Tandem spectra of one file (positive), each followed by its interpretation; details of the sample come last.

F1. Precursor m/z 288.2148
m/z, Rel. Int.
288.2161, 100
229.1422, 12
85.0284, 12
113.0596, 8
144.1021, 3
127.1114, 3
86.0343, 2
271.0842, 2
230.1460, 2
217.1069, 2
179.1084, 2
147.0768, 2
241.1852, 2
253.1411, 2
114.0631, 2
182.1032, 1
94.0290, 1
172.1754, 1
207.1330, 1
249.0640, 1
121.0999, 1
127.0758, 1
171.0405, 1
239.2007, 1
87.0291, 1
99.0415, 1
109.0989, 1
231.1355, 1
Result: Composition C15H30NO4+; not identified further. Class: Fatty Acyls. Retention 3.6 min.
Assigned peaks: m/z 85.0284 C4H5O2+ | m/z 94.0290 C5H4NO+ loss of C10H26O3 | m/z 113.0596 C6H9O2+ loss of C9H21NO2 | m/z 121.0999 C9H13+ loss of C6H17NO4 | m/z 127.0758 C7H11O2+ loss of C8H19NO2 | m/z 127.1114 C8H15O+ loss of C7H15NO3 | m/z 144.1021 C7H14NO2+ loss of C8H16O2 | m/z 229.1422 C12H21O4+ loss of C3H9N | m/z 288.2161 precursor

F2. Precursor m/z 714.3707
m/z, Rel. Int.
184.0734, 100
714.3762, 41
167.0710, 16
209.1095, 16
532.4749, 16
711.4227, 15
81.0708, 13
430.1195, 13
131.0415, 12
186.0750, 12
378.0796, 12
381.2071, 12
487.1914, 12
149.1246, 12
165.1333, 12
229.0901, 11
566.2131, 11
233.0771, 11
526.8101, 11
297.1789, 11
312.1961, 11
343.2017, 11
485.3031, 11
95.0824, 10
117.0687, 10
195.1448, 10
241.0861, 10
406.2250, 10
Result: Formula C38H45F2N9O3 ([M+H]+), rings plus double bonds: 20. No structure assigned. Retention 3.8 min.
Assigned peaks: m/z 81.0708 C6H9+ | m/z 117.0687 C9H9+ | m/z 131.0415 C5H5F2N2+ | m/z 195.1448 C6H19N4O3+ | m/z 714.3762 precursor

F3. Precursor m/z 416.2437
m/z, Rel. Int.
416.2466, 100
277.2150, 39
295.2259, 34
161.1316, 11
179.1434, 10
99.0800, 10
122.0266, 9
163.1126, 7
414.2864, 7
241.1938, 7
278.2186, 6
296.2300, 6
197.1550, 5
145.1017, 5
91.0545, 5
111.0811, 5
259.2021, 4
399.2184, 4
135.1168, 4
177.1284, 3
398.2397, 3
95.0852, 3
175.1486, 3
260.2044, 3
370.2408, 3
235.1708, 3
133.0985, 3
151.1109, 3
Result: Likely formula C21H37NO5S ([M+H]+, ion C21H38NO5S+). Class: Fatty Acyls. Retention 4.2 min.
Assigned peaks: m/z 91.0545 C7H7+ | m/z 95.0852 C7H11+ | m/z 99.0800 C6H11O+ | m/z 111.0811 C7H11O+ | m/z 122.0266 C3H8NO2S+ | m/z 135.1168 C10H15+ | m/z 145.1017 C11H13+ | m/z 151.1109 C10H15O+ | m/z 161.1316 C12H17+ | m/z 163.1126 C11H15O+ | m/z 175.1486 C13H19+ | m/z 177.1284 C12H17O+ | m/z 179.1434 C12H19O+ | m/z 197.1550 C12H21O2+ | m/z 241.1938 C18H25+ loss of C3H13NO5S | m/z 260.2044 C14H30NOS+ loss of C7H8O4 | m/z 277.2150 C18H29O2+ loss of C3H9NO3S | m/z 295.2259 C18H31O3+ loss of C3H7NO2S | m/z 370.2408 C20H36NO3S+ loss of CH2O2 | m/z 398.2397 C21H36NO4S+ loss of H2O | m/z 399.2184 C21H35O5S+ loss of NH3 | m/z 416.2466 precursor

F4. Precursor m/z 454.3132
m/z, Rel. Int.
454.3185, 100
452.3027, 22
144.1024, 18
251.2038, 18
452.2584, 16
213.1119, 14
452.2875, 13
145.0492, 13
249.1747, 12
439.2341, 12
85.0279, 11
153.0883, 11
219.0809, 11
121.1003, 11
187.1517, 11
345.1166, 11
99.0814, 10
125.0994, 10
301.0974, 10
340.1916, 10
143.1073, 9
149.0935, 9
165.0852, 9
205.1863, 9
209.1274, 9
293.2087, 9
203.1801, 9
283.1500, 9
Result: [M+H]+ of CAR 18:3;O2, C25H43NO6 (rule-based lipid annotation). The places of the oxygens and of any double bond are not determined. Retention 4.5 min.
Assigned peaks: m/z 85.0279 C4H5O2+ | m/z 99.0814 C6H11O+ | m/z 121.1003 C9H13+ | m/z 143.1073 C8H15O2+ | m/z 144.1024 C7H14NO2+ | m/z 145.0492 C6H9O4+ | m/z 203.1801 C15H23+ | m/z 213.1119 C11H17O4+ | m/z 219.0809 C16H11O+ | m/z 293.2087 C18H29O3+ loss of C7H15NO3 | m/z 454.3185 precursor

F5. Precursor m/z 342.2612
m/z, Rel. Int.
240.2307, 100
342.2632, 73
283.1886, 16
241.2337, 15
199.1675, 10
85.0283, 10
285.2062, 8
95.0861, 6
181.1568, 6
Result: Composition C19H36NO4+; not identified further. Class: Fatty Acyls. Retention 4.7 min.
Assigned peaks: m/z 85.0283 C4H5O2+ | m/z 95.0861 C7H11+ | m/z 181.1568 C12H21O+ loss of C7H15NO3 | m/z 199.1675 C12H23O2+ loss of C7H13NO2 | m/z 240.2307 C15H30NO+ loss of C4H6O3 | m/z 283.1886 C16H27O4+ loss of C3H9N | m/z 285.2062 C16H29O4+ loss of C3H7N | m/z 342.2632 precursor

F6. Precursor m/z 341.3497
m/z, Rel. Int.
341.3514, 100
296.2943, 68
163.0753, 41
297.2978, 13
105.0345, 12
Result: Likely formula C21H44N2O ([M+H]+, ion C21H45N2O+). Retention 5.9 min.
Assigned peaks: m/z 296.2943 C19H38NO+ loss of C2H7N | m/z 341.3514 precursor
Ranked candidates for C21H44N2O [M+H]+: N-[3-(dimethylamino)propyl]hexadecanamide, CCCCCCCCCCCCCCCC(=O)NCCCN(C)C, p=45% | N-[2-(dimethylamino)ethyl]heptadecanamide, CCCCCCCCCCCCCCCCC(=O)NCCN(C)C, p=5% | none of these, p=50%

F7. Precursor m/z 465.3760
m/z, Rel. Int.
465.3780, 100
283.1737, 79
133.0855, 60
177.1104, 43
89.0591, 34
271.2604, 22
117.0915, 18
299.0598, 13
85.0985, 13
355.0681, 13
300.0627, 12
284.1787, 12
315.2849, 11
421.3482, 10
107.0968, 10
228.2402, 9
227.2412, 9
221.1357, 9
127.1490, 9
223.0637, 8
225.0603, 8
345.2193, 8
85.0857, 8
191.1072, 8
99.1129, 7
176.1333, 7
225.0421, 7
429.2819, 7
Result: Likely formula C25H52O7 ([M+H]+, ion C25H53O7+). Retention 7.0 min.
Assigned peaks: m/z 117.0915 C6H13O2+ | m/z 127.1490 C9H19+ | m/z 191.1072 C12H15O2+ | m/z 271.2604 C17H35O2+ loss of C8H18O5 | m/z 283.1737 C12H27O7+ loss of C13H26 | m/z 421.3482 C23H49O6+ loss of C2H4O | m/z 465.3780 precursor
Ranked candidates for C25H52O7 [M+H]+: CCCCCCCCCCCCCOCCOCCOCCOCCOCCOCCO, p=33% | CC(C)CCCCCCCCCCOCCOCCOCCOCCOCCOCCO, p=13% | none of these, p=54%

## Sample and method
Species: Homo sapiens
MS platform: maXis
Preparation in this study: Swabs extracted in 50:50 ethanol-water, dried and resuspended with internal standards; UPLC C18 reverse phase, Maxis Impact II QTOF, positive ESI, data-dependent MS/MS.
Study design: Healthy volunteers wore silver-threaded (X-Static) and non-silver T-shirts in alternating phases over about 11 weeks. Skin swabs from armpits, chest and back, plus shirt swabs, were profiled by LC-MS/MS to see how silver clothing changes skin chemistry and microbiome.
Material: skin swab, armpit
Time: Week 3
Clinical group: healthy
Method: reverse phase C18, positive ESI, Maxis Impact II
Data set: Lululemon clothes study
Tags: clothes, beauty
Repository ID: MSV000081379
